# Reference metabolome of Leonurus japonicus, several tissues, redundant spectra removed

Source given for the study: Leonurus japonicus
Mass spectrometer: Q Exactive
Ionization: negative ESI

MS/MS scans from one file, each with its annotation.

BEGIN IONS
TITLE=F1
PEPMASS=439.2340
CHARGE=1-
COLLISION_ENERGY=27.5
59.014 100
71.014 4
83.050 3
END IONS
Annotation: Likely formula C23H36O8 ([M-H]-, ion C23H35O8-). (p = 0.97).
Annotated peaks: 59.014 = C2H3O2-; 71.014 = C3H3O2-

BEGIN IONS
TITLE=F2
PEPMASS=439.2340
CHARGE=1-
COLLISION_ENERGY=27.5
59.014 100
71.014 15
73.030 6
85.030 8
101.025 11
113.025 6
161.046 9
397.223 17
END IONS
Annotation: Likely formula C23H36O8 ([M-H]-, ion C23H35O8-). Class: Prenol lipids. (p = 0.97).
Annotated peaks: 59.014 = C2H3O2-; 71.014 = C3H3O2-; 73.030 = C3H5O2-; 85.030 = C4H5O2-; 101.025 = C4H5O3-; 113.025 = C5H5O3-; 161.046 = C6H9O5-; 397.223 = C21H33O7- (loss of C2H2O)

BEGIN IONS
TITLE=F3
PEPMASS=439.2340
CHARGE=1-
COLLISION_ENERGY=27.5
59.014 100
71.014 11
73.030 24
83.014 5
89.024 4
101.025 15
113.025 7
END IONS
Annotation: Likely formula C23H36O8 ([M-H]-, ion C23H35O8-). Class: Prenol lipids. (p = 0.97).
Annotated peaks: 59.014 = C2H3O2-; 71.014 = C3H3O2-; 73.030 = C3H5O2-; 83.014 = C4H3O2-; 89.024 = C3H5O3-; 101.025 = C4H5O3-; 113.025 = C5H5O3-

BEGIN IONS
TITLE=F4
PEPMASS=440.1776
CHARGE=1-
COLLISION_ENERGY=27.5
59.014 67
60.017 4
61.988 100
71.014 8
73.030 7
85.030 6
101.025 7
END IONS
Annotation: Precursor ion composition C17H30NO12-; no structure assigned.
Annotated peaks: 59.014 = C2H3O2-; 71.014 = C3H3O2-; 73.030 = C3H5O2-; 85.030 = C4H5O2-; 101.025 = C4H5O3-

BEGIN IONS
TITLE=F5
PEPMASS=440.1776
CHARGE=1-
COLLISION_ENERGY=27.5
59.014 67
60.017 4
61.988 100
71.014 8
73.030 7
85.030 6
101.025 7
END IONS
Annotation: Precursor ion composition C17H30NO12-; no structure assigned.
Annotated peaks: 59.014 = C2H3O2-; 71.014 = C3H3O2-; 73.030 = C3H5O2-; 85.030 = C4H5O2-; 101.025 = C4H5O3-

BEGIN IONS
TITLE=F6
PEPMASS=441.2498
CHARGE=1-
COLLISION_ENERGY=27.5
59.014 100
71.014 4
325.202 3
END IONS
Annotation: Ion formula C23H37O8-; adduct and structure open. (p = 0.98).
Annotated peaks: 59.014 = C2H3O2-; 71.014 = C3H3O2-

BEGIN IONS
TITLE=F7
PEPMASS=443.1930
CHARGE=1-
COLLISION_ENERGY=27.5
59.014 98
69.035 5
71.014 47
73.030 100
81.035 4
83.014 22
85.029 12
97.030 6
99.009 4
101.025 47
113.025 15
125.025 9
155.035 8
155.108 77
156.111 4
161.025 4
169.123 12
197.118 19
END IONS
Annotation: Likely formula C21H32O10 ([M-H]-, ion C21H31O10-). (p = 0.93).
Annotated peaks: 59.014 = C2H3O2-; 69.035 = C4H5O-; 71.014 = C3H3O2-; 73.030 = C3H5O2-; 81.035 = C5H5O-; 83.014 = C4H3O2-; 85.029 = C4H5O2-; 97.030 = C5H5O2-; 99.009 = C4H3O3-; 101.025 = C4H5O3-; 113.025 = C5H5O3-; 125.025 = C6H5O3-; 155.035 = C7H7O4-; 155.108 = C9H15O2-; 161.025 = C9H5O3-; 169.123 = C10H17O2-; 197.118 = C11H17O3-

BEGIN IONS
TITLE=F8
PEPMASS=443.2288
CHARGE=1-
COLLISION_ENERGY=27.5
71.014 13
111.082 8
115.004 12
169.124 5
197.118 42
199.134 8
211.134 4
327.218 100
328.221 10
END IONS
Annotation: Likely formula C22H36O9 ([M-H]-, ion C22H35O9-). (p = 0.97).
Annotated peaks: 71.014 = C3H3O2-; 111.082 = C7H11O-; 115.004 = C4H3O4-; 169.124 = C10H17O2-; 197.118 = C11H17O3-; 199.134 = C11H19O3-; 211.134 = C12H19O3-; 327.218 = C18H31O5-

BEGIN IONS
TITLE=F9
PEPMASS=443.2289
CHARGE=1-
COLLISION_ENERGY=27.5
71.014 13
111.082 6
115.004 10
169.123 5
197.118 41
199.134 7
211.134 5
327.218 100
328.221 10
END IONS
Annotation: Ion formula C22H35O9-; adduct and structure open. (p = 0.98).
Annotated peaks: 71.014 = C3H3O2-; 111.082 = C7H11O-; 115.004 = C4H3O4-; 169.123 = C10H17O2-; 197.118 = C11H17O3-; 199.134 = C11H19O3-; 211.134 = C12H19O3-; 327.218 = C18H31O5-

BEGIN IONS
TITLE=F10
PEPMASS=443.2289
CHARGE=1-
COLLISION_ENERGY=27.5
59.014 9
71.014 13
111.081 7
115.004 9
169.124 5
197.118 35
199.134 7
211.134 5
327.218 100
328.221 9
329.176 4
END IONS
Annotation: Likely formula C22H36O9 ([M-H]-, ion C22H35O9-). (p = 0.97).
Annotated peaks: 59.014 = C2H3O2-; 71.014 = C3H3O2-; 111.081 = C7H11O-; 115.004 = C4H3O4-; 169.124 = C10H17O2-; 197.118 = C11H17O3-; 199.134 = C11H19O3-; 211.134 = C12H19O3-; 327.218 = C18H31O5-; 329.176 = C20H25O4-

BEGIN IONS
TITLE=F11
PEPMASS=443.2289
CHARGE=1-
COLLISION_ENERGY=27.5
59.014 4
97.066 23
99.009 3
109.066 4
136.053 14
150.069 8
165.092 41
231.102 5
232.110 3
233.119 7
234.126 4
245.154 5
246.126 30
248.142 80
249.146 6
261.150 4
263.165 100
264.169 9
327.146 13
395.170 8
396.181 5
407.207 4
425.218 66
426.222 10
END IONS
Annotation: Ion formula probably C22H35O9-. (p = 0.65).
Annotated peaks: 59.014 = C2H3O2-; 97.066 = C6H9O-; 136.053 = C8H8O2-•; 165.092 = C10H13O2-; 231.102 = C14H15O3-; 233.119 = C14H17O3-; 245.154 = C16H21O2-; 246.126 = C15H18O3-•; 248.142 = C15H20O3-•; 261.150 = C16H21O3-; 263.165 = C16H23O3-; 327.146 = C16H23O7-; 407.207 = C22H31O7- (loss of 2 H2O); 425.218 = C22H33O8- (loss of H2O)

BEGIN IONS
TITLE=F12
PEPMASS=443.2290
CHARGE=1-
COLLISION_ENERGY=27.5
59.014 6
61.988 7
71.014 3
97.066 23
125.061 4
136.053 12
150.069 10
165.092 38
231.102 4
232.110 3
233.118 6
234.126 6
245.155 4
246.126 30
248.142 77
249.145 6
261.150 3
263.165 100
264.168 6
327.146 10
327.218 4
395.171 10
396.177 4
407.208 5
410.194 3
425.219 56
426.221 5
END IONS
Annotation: Ion formula probably C22H35O9-. (p = 0.65).
Annotated peaks: 59.014 = C2H3O2-; 97.066 = C6H9O-; 125.061 = C7H9O2-; 136.053 = C8H8O2-•; 165.092 = C10H13O2-; 231.102 = C14H15O3-; 233.118 = C14H17O3-; 245.155 = C16H21O2-; 246.126 = C15H18O3-•; 248.142 = C15H20O3-•; 263.165 = C16H23O3-; 327.146 = C16H23O7-; 395.171 = C20H27O8- (loss of C2H8O); 407.208 = C22H31O7- (loss of 2 H2O); 425.219 = C22H33O8- (loss of H2O)

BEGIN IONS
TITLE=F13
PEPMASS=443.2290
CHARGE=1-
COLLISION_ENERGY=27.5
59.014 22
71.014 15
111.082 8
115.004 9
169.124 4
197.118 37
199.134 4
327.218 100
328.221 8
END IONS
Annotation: Likely formula C22H36O9 ([M-H]-, ion C22H35O9-). (p = 0.97).
Annotated peaks: 59.014 = C2H3O2-; 71.014 = C3H3O2-; 111.082 = C7H11O-; 115.004 = C4H3O4-; 169.124 = C10H17O2-; 197.118 = C11H17O3-; 199.134 = C11H19O3-; 327.218 = C18H31O5-

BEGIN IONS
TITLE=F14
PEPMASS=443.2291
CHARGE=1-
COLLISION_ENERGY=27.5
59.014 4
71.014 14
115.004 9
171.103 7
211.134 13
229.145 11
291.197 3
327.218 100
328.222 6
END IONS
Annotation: Likely formula C22H36O9 ([M-H]-, ion C22H35O9-). (p = 0.86).
Annotated peaks: 71.014 = C3H3O2-; 115.004 = C4H3O4-; 171.103 = C9H15O3-; 211.134 = C12H19O3-; 229.145 = C12H21O4-; 327.218 = C18H31O5-

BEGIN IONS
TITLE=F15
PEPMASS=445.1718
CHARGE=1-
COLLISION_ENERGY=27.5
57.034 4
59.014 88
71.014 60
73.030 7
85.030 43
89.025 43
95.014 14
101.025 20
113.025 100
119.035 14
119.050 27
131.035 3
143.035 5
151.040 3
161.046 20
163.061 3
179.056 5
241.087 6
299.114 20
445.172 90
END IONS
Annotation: Likely formula C20H30O11 ([M-H]-, ion C20H29O11-). (p = 0.97).
Annotated peaks: 59.014 = C2H3O2-; 71.014 = C3H3O2-; 73.030 = C3H5O2-; 85.030 = C4H5O2-; 89.025 = C3H5O3-; 95.014 = C5H3O2-; 101.025 = C4H5O3-; 113.025 = C5H5O3-; 119.035 = C4H7O4-; 119.050 = C8H7O-; 143.035 = C6H7O4-; 161.046 = C6H9O5-; 179.056 = C6H11O6-; 241.087 = C15H13O3-; 299.114 = C14H19O7-; 445.172 = C20H29O11- precursor

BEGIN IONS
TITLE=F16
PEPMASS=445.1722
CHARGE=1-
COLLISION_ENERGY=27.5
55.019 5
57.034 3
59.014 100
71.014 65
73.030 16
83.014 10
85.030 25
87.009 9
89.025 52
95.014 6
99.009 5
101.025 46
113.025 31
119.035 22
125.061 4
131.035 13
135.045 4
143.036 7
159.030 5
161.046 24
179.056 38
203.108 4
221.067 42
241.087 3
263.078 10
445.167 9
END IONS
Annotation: Likely formula C20H30O11 ([M-H]-, ion C20H29O11-). Class: Organooxygen compounds. (p = 0.99).
Annotated peaks: 55.019 = C3H3O-; 59.014 = C2H3O2-; 71.014 = C3H3O2-; 73.030 = C3H5O2-; 83.014 = C4H3O2-; 85.030 = C4H5O2-; 87.009 = C3H3O3-; 89.025 = C3H5O3-; 95.014 = C5H3O2-; 99.009 = C4H3O3-; 101.025 = C4H5O3-; 113.025 = C5H5O3-; 119.035 = C4H7O4-; 131.035 = C5H7O4-; 143.036 = C6H7O4-; 159.030 = C6H7O5-; 161.046 = C6H9O5-; 179.056 = C6H11O6-; 221.067 = C8H13O7-; 263.078 = C10H15O8-; 445.167 = C20H29O11- precursor

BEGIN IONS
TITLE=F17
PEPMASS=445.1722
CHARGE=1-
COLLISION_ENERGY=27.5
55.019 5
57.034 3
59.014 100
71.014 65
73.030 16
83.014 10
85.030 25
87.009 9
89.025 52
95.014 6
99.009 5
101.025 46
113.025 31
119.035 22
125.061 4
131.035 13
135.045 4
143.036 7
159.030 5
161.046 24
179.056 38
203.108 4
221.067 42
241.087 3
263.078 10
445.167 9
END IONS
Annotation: Likely formula C20H30O11 ([M-H]-, ion C20H29O11-). (p = 0.99).
Annotated peaks: 55.019 = C3H3O-; 59.014 = C2H3O2-; 71.014 = C3H3O2-; 73.030 = C3H5O2-; 83.014 = C4H3O2-; 85.030 = C4H5O2-; 87.009 = C3H3O3-; 89.025 = C3H5O3-; 95.014 = C5H3O2-; 99.009 = C4H3O3-; 101.025 = C4H5O3-; 113.025 = C5H5O3-; 119.035 = C4H7O4-; 131.035 = C5H7O4-; 143.036 = C6H7O4-; 159.030 = C6H7O5-; 161.046 = C6H9O5-; 179.056 = C6H11O6-; 221.067 = C8H13O7-; 263.078 = C10H15O8-; 445.167 = C20H29O11- precursor

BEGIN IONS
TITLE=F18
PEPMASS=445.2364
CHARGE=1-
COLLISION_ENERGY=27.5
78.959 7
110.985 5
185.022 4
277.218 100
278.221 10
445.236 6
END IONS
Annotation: Likely formula C22H39O7P ([M-H]-, ion C22H38O7P-). (p = 0.98).
Structure candidates for C22H39O7P [M-H]-, most likely first: CCC=CCC=CCC=CCCCCCCCC(=O)OCC(O)COP(=O)(O)OC (in silico): 0.13; CCC=CCC=CCC=CCCCCCCCC(=O)OC(CO)COP(=O)(O)OC (in silico): 0.04; not listed: 0.83
Annotated peaks: 78.959 = O3P-; 110.985 = CH4O4P-; 185.022 = C4H10O6P-; 277.218 = C18H29O2-; 445.236 = C22H38O7P- precursor

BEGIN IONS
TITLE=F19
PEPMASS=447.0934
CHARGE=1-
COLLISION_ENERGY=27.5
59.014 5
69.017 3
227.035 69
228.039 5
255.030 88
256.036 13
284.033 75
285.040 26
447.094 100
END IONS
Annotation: Putatively Kaempferol-3-O-glucoside (C21H20O11, [M-H]-): O=c1c(OC2OC(CO)C(O)C(O)C2O)c(-c2ccc(O)cc2)oc2cc(O)cc(O)c12 Stereochemistry is not determined.
Annotated peaks: 227.035 = C13H7O4-; 284.033 = C15H8O6-•; 447.094 = C21H19O11- precursor

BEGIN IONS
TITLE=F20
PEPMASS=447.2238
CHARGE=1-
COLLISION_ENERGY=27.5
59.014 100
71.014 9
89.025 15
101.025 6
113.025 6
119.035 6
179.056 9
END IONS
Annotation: Ion formula C21H35O10-; adduct and structure open. (p = 1.00).
Annotated peaks: 59.014 = C2H3O2-; 71.014 = C3H3O2-; 89.025 = C3H5O3-; 101.025 = C4H5O3-; 113.025 = C5H5O3-; 119.035 = C4H7O4-; 179.056 = C6H11O6-

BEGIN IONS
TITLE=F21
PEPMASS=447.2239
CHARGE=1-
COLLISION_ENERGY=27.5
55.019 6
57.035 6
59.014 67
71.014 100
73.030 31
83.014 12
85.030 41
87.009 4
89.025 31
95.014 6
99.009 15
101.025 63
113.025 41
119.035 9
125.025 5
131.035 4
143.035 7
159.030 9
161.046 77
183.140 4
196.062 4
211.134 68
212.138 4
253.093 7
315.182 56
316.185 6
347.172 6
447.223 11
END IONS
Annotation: Likely formula C21H36O10 ([M-H]-, ion C21H35O10-). Class: Prenol lipids. (p = 0.98).
Annotated peaks: 55.019 = C3H3O-; 57.035 = C3H5O-; 59.014 = C2H3O2-; 71.014 = C3H3O2-; 73.030 = C3H5O2-; 83.014 = C4H3O2-; 85.030 = C4H5O2-; 87.009 = C3H3O3-; 89.025 = C3H5O3-; 95.014 = C5H3O2-; 99.009 = C4H3O3-; 101.025 = C4H5O3-; 113.025 = C5H5O3-; 119.035 = C4H7O4-; 125.025 = C6H5O3-; 131.035 = C5H7O4-; 143.035 = C6H7O4-; 159.030 = C6H7O5-; 161.046 = C6H9O5-; 211.134 = C12H19O3-; 253.093 = C9H17O8-; 315.182 = C16H27O6-; 347.172 = C16H27O8-; 447.223 = C21H35O10- precursor

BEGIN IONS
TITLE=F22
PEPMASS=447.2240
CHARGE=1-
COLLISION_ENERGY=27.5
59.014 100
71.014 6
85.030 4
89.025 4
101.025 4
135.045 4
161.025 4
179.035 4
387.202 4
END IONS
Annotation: Ion formula C21H35O10-; adduct and structure open. Class: Prenol lipids. (p = 1.00).
Annotated peaks: 59.014 = C2H3O2-; 71.014 = C3H3O2-; 101.025 = C4H5O3-; 135.045 = C8H7O2-; 161.025 = C9H5O3-; 179.035 = C9H7O4-
